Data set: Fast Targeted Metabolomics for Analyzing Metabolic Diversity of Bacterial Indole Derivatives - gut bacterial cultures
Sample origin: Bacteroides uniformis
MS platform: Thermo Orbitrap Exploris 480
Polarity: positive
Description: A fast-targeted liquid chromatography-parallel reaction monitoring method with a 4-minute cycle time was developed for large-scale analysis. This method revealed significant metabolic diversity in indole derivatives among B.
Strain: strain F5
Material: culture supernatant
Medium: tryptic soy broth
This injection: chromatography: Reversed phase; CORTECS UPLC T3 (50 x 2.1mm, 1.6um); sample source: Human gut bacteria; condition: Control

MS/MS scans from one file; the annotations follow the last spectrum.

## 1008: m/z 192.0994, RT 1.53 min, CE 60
44.0496, 0.108 = C2H6N+ / 55.0544, 0.042 = C4H7+ / 68.0498, 0.057 = C4H6N+ / 69.0702, 0.051 = C5H9+ / 70.0653, 0.077 = C4H8N+ / 79.0546, 0.062 = C6H7+ / 91.0544, 0.211 = C7H7+ / 93.0450, 0.042 / 94.0655, 0.041 = C6H8N+ loss of C5H6O2 / 95.0608, 0.047 / 103.0545, 0.199 = C8H7+ loss of C3H7NO2 / 105.0702, 0.826 = C8H9+ loss of C3H5NO2 / 107.0495, 0.060 = C7H7O+ loss of C4H7NO / 111.0557, 0.040 / 117.0576, 0.172 = C8H7N+• / 118.0655, 0.339 = C8H8N+ loss of C3H6O2 / 119.0733, 0.287 = C8H9N+• / 119.0858, 0.186 = C9H11+ loss of C2H3NO2 / 120.0812, 0.210 = C8H10N+ loss of C3H4O2 / 121.0653, 0.046 = C8H9O+ loss of C3H5NO / 128.0626, 0.062 / 129.0702, 0.291 = C10H9+ loss of CH5NO2 / 130.0656, 0.075 = C9H8N+ loss of C2H6O2 / 131.0732, 0.124 = C9H9N+• / 132.0811, 0.046 = C9H10N+ loss of C2H4O2 / 136.0763, 0.039 / 144.0814, 0.065 = C10H10N+ loss of CH4O2 / 146.0604, 0.133 = C9H8NO+ loss of C2H6O / 146.0969, 1.000 = C10H12N+ loss of CH2O2 / 147.0924, 0.045 / 150.0919, 0.055 = C9H12NO+ loss of C2H2O / 164.0826, 0.045 / 164.1075, 0.082 = C10H14NO+ loss of CO / 164.1183, 0.061 / 174.0919, 0.087 = C11H12NO+ loss of H2O / 192.1027, 0.110 = C11H14NO2+ (precursor)
## 1012: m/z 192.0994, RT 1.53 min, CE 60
44.0496, 0.089 = C2H6N+ / 55.0545, 0.057 = C4H7+ / 68.0498, 0.057 = C4H6N+ / 70.0654, 0.082 = C4H8N+ / 72.0447, 0.050 = C3H6NO+ / 79.0545, 0.108 = C6H7+ / 80.0498, 0.044 = C5H6N+ / 91.0545, 0.246 = C7H7+ / 94.0655, 0.077 = C6H8N+ loss of C5H6O2 / 95.0607, 0.054 / 103.0545, 0.265 = C8H7+ loss of C3H7NO2 / 105.0702, 0.916 = C8H9+ loss of C3H5NO2 / 107.0496, 0.122 = C7H7O+ loss of C4H7NO / 108.0813, 0.049 = C7H10N+ loss of C4H4O2 / 109.0763, 0.045 / 111.0556, 0.054 / 117.0577, 0.136 = C8H7N+• / 118.0655, 0.384 = C8H8N+ loss of C3H6O2 / 119.0733, 0.187 = C8H9N+• / 119.0859, 0.115 = C9H11+ loss of C2H3NO2 / 120.0812, 0.428 = C8H10N+ loss of C3H4O2 / 121.0652, 0.041 = C8H9O+ loss of C3H5NO / 128.0624, 0.115 = C10H8+• / 129.0703, 0.303 = C10H9+ loss of CH5NO2 / 130.0658, 0.066 = C9H8N+ loss of C2H6O2 / 131.0734, 0.141 = C9H9N+• / 132.0812, 0.055 = C9H10N+ loss of C2H4O2 / 144.0813, 0.080 = C10H10N+ loss of CH4O2 / 146.0605, 0.157 = C9H8NO+ loss of C2H6O / 146.0970, 1.000 = C10H12N+ loss of CH2O2 / 147.0922, 0.077 / 150.0918, 0.065 = C9H12NO+ loss of C2H2O / 164.1079, 0.088 = C10H14NO+ loss of CO / 164.1188, 0.068 / 174.0921, 0.059 = C11H12NO+ loss of H2O / 192.1027, 0.133 = C11H14NO2+ (precursor)
## 1016: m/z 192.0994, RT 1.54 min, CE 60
44.0496, 0.078 = C2H6N+ / 55.0544, 0.060 = C4H7+ / 68.0498, 0.053 = C4H6N+ / 70.0653, 0.074 = C4H8N+ / 79.0545, 0.100 = C6H7+ / 81.0450, 0.052 / 82.0654, 0.047 = C5H8N+ / 91.0545, 0.241 = C7H7+ / 93.0451, 0.068 / 94.0653, 0.091 = C6H8N+ loss of C5H6O2 / 95.0607, 0.056 / 99.0921, 0.058 / 103.0545, 0.339 = C8H7+ loss of C3H7NO2 / 105.0702, 0.957 = C8H9+ loss of C3H5NO2 / 107.0495, 0.153 = C7H7O+ loss of C4H7NO / 117.0577, 0.154 = C8H7N+• / 118.0655, 0.332 = C8H8N+ loss of C3H6O2 / 119.0732, 0.106 = C8H9N+• / 119.0857, 0.118 = C9H11+ loss of C2H3NO2 / 120.0811, 0.502 = C8H10N+ loss of C3H4O2 / 128.0625, 0.088 / 129.0703, 0.301 = C10H9+ loss of CH5NO2 / 130.0657, 0.062 = C9H8N+ loss of C2H6O2 / 131.0734, 0.161 = C9H9N+• / 144.0813, 0.110 = C10H10N+ loss of CH4O2 / 146.0605, 0.186 = C9H8NO+ loss of C2H6O / 146.0969, 1.000 = C10H12N+ loss of CH2O2 / 147.0924, 0.082 / 150.0920, 0.054 = C9H12NO+ loss of C2H2O / 164.0714, 0.051 = C9H10NO2+ loss of C2H4 / 164.0825, 0.056 / 164.1078, 0.089 = C10H14NO+ loss of CO / 164.1185, 0.084 / 174.0381, 0.049 / 174.0920, 0.061 = C11H12NO+ loss of H2O / 192.1026, 0.133 = C11H14NO2+ (precursor)
## 1020: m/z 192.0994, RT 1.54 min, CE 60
44.0497, 0.087 = C2H6N+ / 55.0544, 0.095 = C4H7+ / 70.0654, 0.106 = C4H8N+ / 79.0545, 0.159 = C6H7+ / 91.0544, 0.262 = C7H7+ / 93.0451, 0.084 / 94.0655, 0.065 = C6H8N+ loss of C5H6O2 / 95.0608, 0.078 / 103.0545, 0.352 = C8H7+ loss of C3H7NO2 / 105.0702, 1.000 = C8H9+ loss of C3H5NO2 / 107.0495, 0.202 = C7H7O+ loss of C4H7NO / 109.0765, 0.061 / 111.0557, 0.090 / 117.0577, 0.135 = C8H7N+• / 118.0655, 0.324 = C8H8N+ loss of C3H6O2 / 119.0735, 0.068 / 119.0859, 0.202 = C9H11+ loss of C2H3NO2 / 120.0811, 0.560 = C8H10N+ loss of C3H4O2 / 121.0652, 0.081 = C8H9O+ loss of C3H5NO / 121.0766, 0.059 / 129.0703, 0.297 = C10H9+ loss of CH5NO2 / 130.0656, 0.116 = C9H8N+ loss of C2H6O2 / 131.0733, 0.201 = C9H9N+• / 132.0814, 0.079 = C9H10N+ loss of C2H4O2 / 144.0813, 0.075 = C10H10N+ loss of CH4O2 / 146.0605, 0.243 = C9H8NO+ loss of C2H6O / 146.0969, 0.999 = C10H12N+ loss of CH2O2 / 147.0268, 0.137 / 147.0922, 0.068 / 150.0920, 0.091 = C9H12NO+ loss of C2H2O / 164.0826, 0.066 / 164.1078, 0.077 = C10H14NO+ loss of CO / 164.1188, 0.086 / 174.0377, 0.322 / 174.0920, 0.086 = C11H12NO+ loss of H2O / 192.1028, 0.134 = C11H14NO2+ (precursor)
## 1025: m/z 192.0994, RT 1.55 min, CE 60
44.0497, 0.092 = C2H6N+ / 55.0544, 0.165 = C4H7+ / 68.0497, 0.120 = C4H6N+ / 70.0654, 0.210 = C4H8N+ / 79.0545, 0.133 = C6H7+ / 80.0498, 0.104 = C5H6N+ / 82.0654, 0.091 = C5H8N+ / 91.0544, 0.218 = C7H7+ / 93.0450, 0.088 / 94.0655, 0.107 = C6H8N+ loss of C5H6O2 / 95.0608, 0.102 / 99.0919, 0.126 / 103.0546, 0.248 = C8H7+ loss of C3H7NO2 / 105.0702, 1.000 = C8H9+ loss of C3H5NO2 / 107.0493, 0.133 = C7H7O+ loss of C4H7NO / 109.0764, 0.082 / 111.0557, 0.139 / 117.0576, 0.141 = C8H7N+• / 118.0654, 0.283 = C8H8N+ loss of C3H6O2 / 119.0857, 0.150 = C9H11+ loss of C2H3NO2 / 120.0812, 0.394 = C8H10N+ loss of C3H4O2 / 129.0702, 0.247 = C10H9+ loss of CH5NO2 / 131.0733, 0.146 = C9H9N+• / 132.0448, 0.098 = C8H6NO+ loss of C3H8O / 132.0812, 0.108 = C9H10N+ loss of C2H4O2 / 136.0763, 0.092 = C8H10NO+ loss of C3H4O / 146.0605, 0.293 = C9H8NO+ loss of C2H6O / 146.0968, 0.905 = C10H12N+ loss of CH2O2 / 147.0267, 0.147 / 147.0920, 0.114 / 150.0917, 0.295 = C9H12NO+ loss of C2H2O / 164.0826, 0.125 = C10H12O2+• / 164.1184, 0.129 / 174.0376, 0.260 / 174.0920, 0.152 = C11H12NO+ loss of H2O / 192.1027, 0.474 = C11H14NO2+ (precursor)
## 1028: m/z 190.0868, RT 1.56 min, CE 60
70.0655, 0.100 = C4H8N+ / 79.0545, 0.097 = C6H7+ / 86.0967, 0.140 / 87.1001, 0.151 / 91.0545, 0.185 = C7H7+ loss of C4H5NO2 / 93.0451, 0.128 / 96.0447, 0.080 = C5H6NO+ loss of C6H6O / 103.0546, 0.260 = C8H7+ loss of C3H5NO2 / 105.0702, 1.000 = C8H9+ loss of C3H3NO2 / 107.0497, 0.117 = C7H7O+ loss of C4H5NO / 107.0609, 0.093 / 117.0703, 0.113 = C9H9+ loss of C2H3NO2 / 118.0655, 0.280 = C8H8N+ loss of C3H4O2 / 119.0689, 0.132 / 120.0561, 0.100 / 120.0725, 0.158 / 120.0811, 0.413 = C8H10N+ loss of C3H2O2 / 130.0658, 0.068 = C9H8N+ loss of C2H4O2 / 133.0640, 0.099 / 133.0765, 0.079 / 134.0717, 0.183 / 134.0971, 0.070 = C9H12N+ loss of C2O2 / 144.0813, 0.419 = C10H10N+ loss of CH2O2 / 145.0768, 0.082 / 146.0605, 0.074 = C9H8NO+ loss of C2H4O / 147.0797, 0.101 / 148.0670, 0.110 / 148.0762, 0.073 = C9H10NO+ loss of C2H2O / 148.0874, 0.085 / 162.0556, 0.130 = C9H8NO2+ loss of C2H4 / 162.0667, 0.093 / 162.0920, 0.077 = C10H12NO+ loss of CO / 162.1031, 0.121 / 172.0401, 0.083 / 172.0763, 0.096 = C11H10NO+ loss of H2O / 190.0872, 0.245 = C11H12NO2+ (precursor)
## 1041: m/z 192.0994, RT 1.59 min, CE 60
55.0544, 0.346 = C4H7+ / 70.0654, 0.108 = C4H8N+ / 79.0546, 0.129 = C6H7+ / 80.0498, 0.114 = C5H6N+ / 91.0544, 0.200 = C7H7+ / 93.0450, 0.141 / 93.0574, 0.203 = C6H7N+• / 94.0654, 0.134 = C6H8N+ loss of C5H6O2 / 99.0920, 0.111 / 103.0546, 0.197 = C8H7+ loss of C3H7NO2 / 105.0702, 1.000 = C8H9+ loss of C3H5NO2 / 107.0495, 0.109 = C7H7O+ loss of C4H7NO / 108.0449, 0.109 = C6H6NO+ loss of C5H8O / 111.0556, 0.956 / 117.0578, 0.111 = C8H7N+• / 118.0654, 0.202 = C8H8N+ loss of C3H6O2 / 119.0608, 0.149 / 119.0859, 0.700 = C9H11+ loss of C2H3NO2 / 120.0812, 0.359 = C8H10N+ loss of C3H4O2 / 129.0704, 0.148 = C10H9+ loss of CH5NO2 / 131.0733, 0.214 = C9H9N+• / 136.0400, 0.166 = C7H6NO2+ loss of C4H8 / 136.0509, 0.158 / 136.0762, 0.129 = C8H10NO+ loss of C3H4O / 146.0606, 0.259 = C9H8NO+ loss of C2H6O / 146.0719, 0.311 / 146.0969, 0.795 = C10H12N+ loss of CH2O2 / 147.0923, 0.107 / 149.0475, 0.158 = C8H7NO2+• / 149.0588, 0.126 / 150.0918, 0.511 = C9H12NO+ loss of C2H2O / 164.1186, 0.120 / 174.0668, 0.356 / 174.0920, 0.191 = C11H12NO+ loss of H2O / 174.1033, 0.246 / 192.1027, 0.454 = C11H14NO2+ (precursor)
## 1043: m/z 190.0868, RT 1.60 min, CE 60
68.0498, 0.081 = C4H6N+ / 70.0654, 0.111 = C4H8N+ / 79.0544, 0.140 = C6H7+ / 80.0498, 0.073 = C5H6N+ / 86.0968, 0.122 / 87.1000, 0.163 / 91.0545, 0.199 = C7H7+ loss of C4H5NO2 / 93.0450, 0.153 / 95.0608, 0.076 / 96.0448, 0.106 = C5H6NO+ loss of C6H6O / 103.0545, 0.228 = C8H7+ loss of C3H5NO2 / 105.0338, 0.085 = C7H5O+ loss of C4H7NO / 105.0702, 1.000 = C8H9+ loss of C3H3NO2 / 107.0495, 0.131 = C7H7O+ loss of C4H5NO / 107.0609, 0.088 / 117.0703, 0.102 = C9H9+ loss of C2H3NO2 / 118.0654, 0.266 = C8H8N+ loss of C3H4O2 / 119.0689, 0.136 / 120.0561, 0.085 / 120.0725, 0.156 / 120.0811, 0.527 = C8H10N+ loss of C3H2O2 / 130.0656, 0.081 = C9H8N+ loss of C2H4O2 / 133.0643, 0.110 = C9H9O+ loss of C2H3NO / 134.0713, 0.130 / 143.0733, 0.082 / 144.0812, 0.432 = C10H10N+ loss of CH2O2 / 145.0767, 0.080 / 146.0605, 0.085 = C9H8NO+ loss of C2H4O / 147.0798, 0.106 / 148.0670, 0.138 / 148.0764, 0.091 = C9H10NO+ loss of C2H2O / 162.0561, 0.136 = C9H8NO2+ loss of C2H4 / 162.0671, 0.142 = C10H10O2+• / 162.1033, 0.101 / 172.0763, 0.101 = C11H10NO+ loss of H2O / 190.0871, 0.173 = C11H12NO2+ (precursor)
## 1046: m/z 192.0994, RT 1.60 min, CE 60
55.0544, 0.200 = C4H7+ / 68.0498, 0.077 = C4H6N+ / 69.0702, 0.058 = C5H9+ / 70.0653, 0.091 = C4H8N+ / 72.0447, 0.062 = C3H6NO+ / 79.0545, 0.118 = C6H7+ / 91.0545, 0.150 = C7H7+ / 93.0450, 0.101 / 94.0654, 0.102 = C6H8N+ loss of C5H6O2 / 103.0546, 0.171 = C8H7+ loss of C3H7NO2 / 105.0702, 1.000 = C8H9+ loss of C3H5NO2 / 107.0494, 0.071 = C7H7O+ loss of C4H7NO / 111.0556, 0.518 / 117.0577, 0.065 / 118.0655, 0.190 = C8H8N+ loss of C3H6O2 / 119.0608, 0.127 / 119.0735, 0.077 / 119.0860, 0.121 = C9H11+ loss of C2H3NO2 / 120.0560, 0.061 / 120.0812, 0.326 = C8H10N+ loss of C3H4O2 / 129.0703, 0.195 = C10H9+ loss of CH5NO2 / 131.0733, 0.114 = C9H9N+• / 135.0877, 0.059 / 136.0511, 0.122 / 144.0815, 0.058 = C10H10N+ loss of CH4O2 / 146.0605, 0.185 = C9H8NO+ loss of C2H6O / 146.0718, 0.146 / 146.0970, 0.583 = C10H12N+ loss of CH2O2 / 147.0560, 0.078 / 147.0926, 0.102 / 149.0588, 0.103 / 150.0916, 0.104 = C9H12NO+ loss of C2H2O / 174.0666, 0.215 / 174.0921, 0.075 = C11H12NO+ loss of H2O / 174.1032, 0.167 / 192.1026, 0.155 = C11H14NO2+ (precursor)
## 1070: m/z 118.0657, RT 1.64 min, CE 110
42.0340, 0.125 = C2H4N+ loss of C6H4 / 44.0496, 0.019 / 51.0231, 0.452 = C4H3+ loss of C4H5N / 53.0388, 0.029 / 55.0544, 0.536 / 56.0496, 0.017 / 57.0575, 0.097 / 58.0653, 0.306 / 59.0493, 0.045 / 59.0731, 0.099 / 65.0388, 0.116 = C5H5+ loss of C3H3N / 70.0653, 0.036 / 72.0810, 0.317 / 77.0388, 0.749 = C6H5+ loss of C2H3N / 90.0467, 0.016 / 91.0545, 1.000 = C7H7+ loss of HCN / 95.0494, 0.708 / 105.0450, 0.541 / 118.0655, 0.341 = C8H8N+ (precursor)

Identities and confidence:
1008 (192.0994): Ion formula C11H14NO2+; adduct and structure open.
1012 (192.0994): Ion formula C11H14NO2+; adduct and structure open.
1016 (192.0994): Ion formula C11H14NO2+; adduct and structure open.
1020 (192.0994): Ion formula C11H14NO2+; adduct and structure open.
1025 (192.0994): Ion formula C11H14NO2+; adduct and structure open.
1028 (190.0868): Ion formula C11H12NO2+; adduct and structure open.
1041 (192.0994): Ion formula C11H14NO2+; adduct and structure open.
1043 (190.0868): Ion formula C11H12NO2+; adduct and structure open.
1046 (192.0994): Ion formula C11H14NO2+; adduct and structure open.
1070 (118.0657): Ion formula C8H8N+; adduct and structure open.
